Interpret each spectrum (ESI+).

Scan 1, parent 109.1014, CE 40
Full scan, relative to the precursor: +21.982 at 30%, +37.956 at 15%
S (> 30 %): 67.0545 [C5H7+ (C3H6 lost)]; 81.0701 [C6H9+ (C2H4 lost)]; 109.1015 [precursor]
M (10–30 %): 63.0485; 67.0582
W (≤ 10 %): 55.0547 [C4H7+ (C4H6 lost)]; 79.0543 [C6H7+ (C2H6 lost)]
Call: Composition C8H13+; not identified further. Observed at 9.6 min.

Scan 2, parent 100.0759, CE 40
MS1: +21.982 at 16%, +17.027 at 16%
S (> 30 %): 100.0759 [precursor]
W (≤ 10 %): 55.0546 [C4H7+ (CH3NO lost)]; 56.0498 [C3H6N+ (C2H4O lost)]; 58.0291 [C2H4NO+ (C3H6 lost)]; 68.0634; 72.0446 [C3H6NO+ (C2H4 lost)]
Call: Composition C5H10NO+; not identified further. Observed at 9.6 min.

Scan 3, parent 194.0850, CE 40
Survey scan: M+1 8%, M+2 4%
S (> 30 %): 89.0599 [C4H9O2+ (C3H7NOS lost)]
M (10–30 %): 72.0809 [C4H10N+ (C3H6O3S lost)]; 73.0843; 123.0114 [C3H7O3S+ (C4H9N lost)]; 133.0863 [C6H13O3+ (CH3NS lost)]
W (≤ 10 %): 59.0495; 71.0733; 107.0707 [C4H11O3+ (C3H5NS lost)]; 124.0144; 135.0447; 136.0476; 149.0242; 151.0969; 163.0402; 163.0765
Call: Composition C7H16NO3S+; not identified further. Observed at 9.6 min.

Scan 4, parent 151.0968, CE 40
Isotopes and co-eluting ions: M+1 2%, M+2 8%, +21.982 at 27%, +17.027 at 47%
S (> 30 %): 89.0599 [C4H9O2+ (C2H6O2 lost)]
M (10–30 %): 93.0702; 107.0864
W (≤ 10 %): 73.0653; 81.0703; 91.0548; 95.0497; 95.0861; 105.0705; 109.0656; 109.1019; 123.0918; 123.1175; 133.1023; 151.0995
Call: Likely formula C6H14O4 ([M+H]+, ion C6H15O4+). Class: Organooxygen compounds. Observed at 9.6 min.
Possible structures for C6H14O4 [M+H]+ (probability): Triethylene glycol, OCCOCCOCCO (52%) | none of these (48%)

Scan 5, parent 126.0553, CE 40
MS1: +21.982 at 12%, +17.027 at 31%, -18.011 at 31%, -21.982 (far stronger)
S (> 30 %): 126.0554 [precursor]
M (10–30 %): 108.0447 [C6H6NO+ (H2O lost)]
W (≤ 10 %): 54.9515; 98.0609 [C5H8NO+ (CO lost)]; 100.8969
Call: Composition C6H8NO2+; not identified further. Observed at 9.6 min.

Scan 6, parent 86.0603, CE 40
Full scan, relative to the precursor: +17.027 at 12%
S (> 30 %): 86.0602 [precursor]
W (≤ 10 %): 57.0340 [C3H5O+ (CH3N lost)]; 58.0654 [C3H8N+ (CO lost)]; 68.0499 [C4H6N+ (H2O lost)]; 69.0336 [C4H5O+ (NH3 lost)]; 69.9580
Call: Composition C4H8NO+; not identified further. Possibly formed in the source. Observed at 9.6 min.

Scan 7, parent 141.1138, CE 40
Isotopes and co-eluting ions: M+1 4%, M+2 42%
S (> 30 %): 70.0654 [C4H8N+ (C2H5N3 lost)]; 85.0760 [C4H9N2+ (C2H4N2 lost)]; 112.0873 [C5H10N3+ (CH3N lost)]; 113.0711; 141.1137 [precursor]
M (10–30 %): 58.0654 [C3H8N+ (C3H5N3 lost)]; 73.0397; 96.0448; 98.0713 [C4H8N3+ (C2H5N lost)]
Call: Likely formula C6H12N4 ([M+H]+, ion C6H13N4+). Class: Diazinanes. Observed at 9.6 min.
Possible structures for C6H12N4 [M+H]+ (probability): Methenamine, C1N2CN3CN1CN(C2)C3 (30%) | 1,3,5,7-tetrazatricyclo[5.1.1.13,5]decane, C1N2CN1CN1CN(C1)C2 (7%) | 1,2,3,4,5,6,7,8-octahydropyrazino[2,3-b]pyrazine, C1CNC2=C(N1)NCCN2 (6%) | none of these (57%)

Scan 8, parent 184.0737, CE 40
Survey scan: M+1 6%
S (> 30 %): 86.0966 [C5H12N+ (H3PO4 lost)]; 125.0002 [C2H6O4P+ (C3H9N lost)]; 184.0738 [precursor]
W (≤ 10 %): 60.0811 [C3H10N+ (C2H5O4P lost)]; 71.0732; 98.9845 [H4O4P+ (C5H11N lost)]; 104.1071 [C5H14NO+ (HPO3 lost)]
Call: Composition C5H15NO4P+; not identified further. Observed at 9.6 min.

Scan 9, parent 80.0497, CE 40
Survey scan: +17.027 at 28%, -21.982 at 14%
S (> 30 %): 80.0497 [precursor]
W (≤ 10 %): 53.0389 [C4H5+ (HCN lost)]; 65.0011
Call: Composition C5H6N+; not identified further. Possibly formed in the source. Observed at 9.6 min.

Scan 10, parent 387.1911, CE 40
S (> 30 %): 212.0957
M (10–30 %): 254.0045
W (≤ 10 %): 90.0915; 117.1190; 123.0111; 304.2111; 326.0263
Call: Not annotated. Observed at 9.6 min.

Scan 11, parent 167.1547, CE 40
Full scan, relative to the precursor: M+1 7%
S (> 30 %): 167.1547 [precursor]
W (≤ 10 %): 70.0653 [C4H8N+ (C6H11N lost)]; 98.0965 [C6H12N+ (C4H7N lost)]; 111.0916 [C6H11N2+ (C4H8 lost)]; 122.0964 [C8H12N+ (C2H7N lost)]; 124.1125 [C8H14N+ (C2H5N lost)]; 126.1280 [C8H16N+ (C2H3N lost)]; 138.1158; 139.1233 [C8H15N2+ (C2H4 lost)]
Call: Composition C10H19N2+; not identified further. Observed at 9.6 min.

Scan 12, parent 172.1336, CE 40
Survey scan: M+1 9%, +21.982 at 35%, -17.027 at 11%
S (> 30 %): 67.0545 [C5H7+ (C4H11NO2 lost)]; 109.1015 [C8H13+ (CH5NO2 lost)]; 126.1113
M (10–30 %): 98.9844; 155.1067 [C9H15O2+ (NH3 lost)]
W (≤ 10 %): 55.0546 [C4H7+ (C5H11NO2 lost)]; 57.0340; 57.0701; 59.0494 [C3H7O+ (C6H11NO lost)]; 69.0701; 71.0494; 81.0702 [C6H9+ (C3H9NO2 lost)]; 83.0493 [C5H7O+ (C4H11NO lost)]; 83.0606; 83.0859 [C6H11+ (C3H7NO2 lost)]; 85.0646; 91.0543 [C7H7+ (C2H11NO2 lost)]; 93.0699 [C7H9+ (C2H9NO2 lost)]; 95.0855 [C7H11+ (C2H7NO2 lost)]; 98.0967; 101.0598; 111.0445; 111.0807; 115.9642; 116.1072; 118.9676; 119.0858 [C9H11+ (2 H2O + NH3 lost)]; 125.1078; 126.0928; 127.0747; 129.0658; 130.9548; 137.0966 [C9H13O+ (H2O + NH3 lost)]; 154.0866; 155.0699; 155.0923
Call: Composition C9H18NO2+; not identified further. Observed at 9.6 min.

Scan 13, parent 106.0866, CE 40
S (> 30 %): 60.0447 [C2H6NO+ (C2H6O lost)]; 70.0653 [C4H8N+ (2 H2O lost)]; 88.0759 [C4H10NO+ (H2O lost)]; 106.0865 [precursor]
M (10–30 %): 88.0392
Call: Likely formula C4H11NO2 ([M+H]+, ion C4H12NO2+). Observed at 9.7 min.
Possible structures for C4H11NO2 [M+H]+ (probability): Diethanolamine, OCCNCCO (13%) | none of these (87%)

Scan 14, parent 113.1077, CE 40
S (> 30 %): 70.0654 [C4H8N+ (C2H5N lost)]
M (10–30 %): 86.0601
W (≤ 10 %): 96.0448
Call: Composition C6H13N2+; not identified further. Observed at 9.7 min.

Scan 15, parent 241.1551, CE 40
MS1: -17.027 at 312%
S (> 30 %): 125.1077 [C7H13N2+ (C5H8O3 lost)]; 171.1132 [C8H15N2O2+ (C4H6O lost)]; 241.1556 [precursor]
M (10–30 %): 110.0714; 126.0917 [C7H12NO+ (C5H9NO2 lost)]; 156.0769
W (≤ 10 %): 71.0494; 84.0809 [C5H10N+ (C7H11NO3 lost)]; 86.0601; 95.0605; 110.8471; 151.9840; 159.0061; 170.0228; 172.0972 [C8H14NO3+ (C4H7N lost)]; 192.9122; 195.0769; 195.1390
Call: Composition C12H21N2O3+; not identified further. Class: Carboxylic acids and derivatives. Observed at 9.7 min.

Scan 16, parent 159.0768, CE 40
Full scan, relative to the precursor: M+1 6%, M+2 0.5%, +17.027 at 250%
S (> 30 %): 70.0653 [C4H8N+ (C2H3NO3 lost)]; 113.0712 [C5H9N2O+ (CH2O2 lost)]; 159.0768 [precursor]
M (10–30 %): 114.0553 [C5H8NO2+ (CH3NO lost)]
W (≤ 10 %): 86.0598; 96.0446; 115.0868 [C5H11N2O+ (CO2 lost)]; 116.0706
Call: Composition C6H11N2O3+; not identified further. Observed at 9.7 min.

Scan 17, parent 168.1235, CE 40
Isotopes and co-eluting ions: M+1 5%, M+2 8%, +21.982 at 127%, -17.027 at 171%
S (> 30 %): 89.0599 [C4H9O2+ (C2H9NO2 lost)]; 151.0969 [C6H15O4+ (NH3 lost)]
M (10–30 %): 94.0652; 98.0602; 122.0602; 123.0116; 140.1270; 150.0556
W (≤ 10 %): 58.0655; 71.0858 [C5H11+ (CH7NO4 lost)]; 84.0446; 95.0602; 107.0704 [C4H11O3+ (C2H7NO lost)]; 108.0886; 110.0608; 122.0959; 123.0810; 123.0913; 123.1005; 126.0551; 127.1313; 133.0865 [C6H13O3+ (H2O + NH3 lost)]; 139.1210; 140.0714; 151.0760
Call: Composition C6H18NO4+; not identified further. Observed at 9.7 min.

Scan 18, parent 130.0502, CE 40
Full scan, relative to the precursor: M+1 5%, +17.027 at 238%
S (> 30 %): 84.0446 [C4H6NO+ (CH2O2 lost)]
M (10–30 %): 130.0503 [precursor]
W (≤ 10 %): 74.0968; 85.0288 [C4H5O2+ (CH3NO lost)]; 98.9380; 126.0187
Call: Composition C5H8NO3+; not identified further. Observed at 9.7 min.

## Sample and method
Acquired on: Thermo Q Exactive HF-X Orbitrap
Preparation in this study: Serum extracted with 10 volumes ice-cold 80% methanol with 13C6-hippuric acid internal standard; HILIC (SeQuant ZIC-pHILIC) LC-MS on Q Exactive HF-X, full MS with polarity switching; pooled QC with data-dependent MS/MS.
Method: positive ion data-dependent MS/MS
Run type: pooled QC
Run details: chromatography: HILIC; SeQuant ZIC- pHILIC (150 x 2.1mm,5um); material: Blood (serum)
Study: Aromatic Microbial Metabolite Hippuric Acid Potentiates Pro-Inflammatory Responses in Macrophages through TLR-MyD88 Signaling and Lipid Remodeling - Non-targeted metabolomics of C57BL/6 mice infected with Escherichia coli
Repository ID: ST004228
